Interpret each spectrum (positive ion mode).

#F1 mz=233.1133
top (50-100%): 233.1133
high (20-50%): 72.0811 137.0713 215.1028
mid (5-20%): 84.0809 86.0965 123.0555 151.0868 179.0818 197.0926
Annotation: Ion C9H17N2O5+, likely [M+H]+ of C9H16N2O5; structure open. Retention time: 0.2 min.
Fragment ions: 233.1133 C9H17N2O5+ precursor; 215.1028 C9H15N2O4+ loss of H2O; 197.0926 C9H13N2O3+ loss of 2 H2O; 179.0818 C9H11N2O2+ loss of 3 H2O; 151.0868 C8H11N2O+ loss of CH6O4; 137.0713 C7H9N2O+ loss of C2H8O4; 123.0555 C6H7N2O+ loss of C3H10O4; 86.0965 C5H12N+ loss of C4H5NO5; 84.0809 C5H10N+ loss of C4H7NO5; 72.0811 C4H10N+ loss of C5H7NO5

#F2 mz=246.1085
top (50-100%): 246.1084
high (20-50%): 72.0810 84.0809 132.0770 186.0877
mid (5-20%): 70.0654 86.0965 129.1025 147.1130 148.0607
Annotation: Composition C9H16N3O5+; not identified further. Retention time: 0.3 min.
Fragment ions: 246.1084 C9H16N3O5+ precursor; 186.0877 C7H12N3O3+ loss of C2H4O2; 148.0607 C5H10NO4+ loss of C4H6N2O; 147.1130 C6H15N2O2+ loss of C3HNO3; 132.0770 C4H10N3O2+ loss of C5H6O3; 129.1025 C6H13N2O+ loss of C3H3NO4; 86.0965 C5H12N+ loss of C4H4N2O5; 84.0809 C5H10N+ loss of C4H6N2O5; 72.0810 C4H10N+ loss of C5H6N2O5; 70.0654 C4H8N+ loss of C5H8N2O5

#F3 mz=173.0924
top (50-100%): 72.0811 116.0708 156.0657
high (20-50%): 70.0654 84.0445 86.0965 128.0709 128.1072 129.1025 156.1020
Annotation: Ion C7H13N2O3+, likely [M+H]+ of C7H12N2O3; structure open. Retention time: 0.3 min.
Fragment ions: 156.0657 C7H10NO3+ loss of NH3; 129.1025 C6H13N2O+ loss of CO2; 128.0709 C6H10NO2+ loss of CH3NO; 116.0708 C5H10NO2+ loss of C2H3NO; 86.0965 C5H12N+ loss of C2HNO3; 84.0445 C4H6NO+ loss of C3H7NO2; 72.0811 C4H10N+ loss of C3H3NO3; 70.0654 C4H8N+ loss of C3H5NO3
Chance of each structure for C7H12N2O3 [M+H]+: Glycyl-L-proline, NCC(=O)N1CCCC1C(=O)O: 0.27; not listed: 0.73

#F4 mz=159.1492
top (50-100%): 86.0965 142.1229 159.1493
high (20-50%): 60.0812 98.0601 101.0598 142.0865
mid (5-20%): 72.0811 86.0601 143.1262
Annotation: Ion C8H19N2O+, likely [M+H]+ of C8H18N2O; structure open. Retention time: 0.4 min.
Fragment ions: 159.1493 C8H19N2O+ precursor; 142.1229 C8H16NO+ loss of NH3; 86.0965 C5H12N+ loss of C3H7NO; 86.0601 C4H8NO+ loss of C4H11N; 72.0811 C4H10N+ loss of C4H9NO; 60.0812 C3H10N+ loss of C5H9NO
Chance of each structure for C8H18N2O [M+H]+: C3:0 Cadaverine, CCC(=O)NCCCCCN: 0.22; not listed: 0.78

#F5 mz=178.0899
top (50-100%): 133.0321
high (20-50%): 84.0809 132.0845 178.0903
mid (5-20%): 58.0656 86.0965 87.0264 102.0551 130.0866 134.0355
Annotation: Ion C7H16NO2S+, likely [M+H]+ of C7H15NO2S; structure open. Class: Carboxylic acids and derivatives. Retention time: 0.4 min.
Fragment ions: 178.0903 C7H16NO2S+ precursor; 133.0321 C5H9O2S+ loss of C2H7N; 132.0845 C6H14NS+ loss of CH2O2; 130.0866 C6H12NO2+ loss of CH4S; 102.0551 C4H8NO2+ loss of C3H8S; 87.0264 C4H7S+ loss of C3H9NO2; 86.0965 C5H12N+ loss of C2H4O2S; 84.0809 C5H10N+ loss of C2H6O2S; 58.0656 C3H8N+ loss of C4H8O2S
Chance of each structure for C7H15NO2S [M+H]+: 2-(dimethylamino)-4-methylsulfanylbutanoic acid, CSCCC(C(=O)O)N(C)C: 0.35; 2-(ethylamino)-4-methylsulfanylbutanoic acid, CCNC(CCSC)C(=O)O: 0.06; not listed: 0.59
